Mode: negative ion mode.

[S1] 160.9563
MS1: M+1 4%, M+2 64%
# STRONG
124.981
Composition C6H3Cl2O-; not identified further. Possibly formed in the source. Observed at 53.1 min. Collision energy 35.

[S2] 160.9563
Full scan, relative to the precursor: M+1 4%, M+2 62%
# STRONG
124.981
Composition C6H3Cl2O-; not identified further. Possibly formed in the source. Observed at 50.3 min. Collision energy 35.

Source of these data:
Listed for the study as a whole: Jatropha curcas, blank sample
Instrument: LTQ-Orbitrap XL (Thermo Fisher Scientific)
This injection: tissue: fruit; organism: Jatropha curcas; isolate: KDRI2022_SE15_JC0003; dev stage: stage 3
Title: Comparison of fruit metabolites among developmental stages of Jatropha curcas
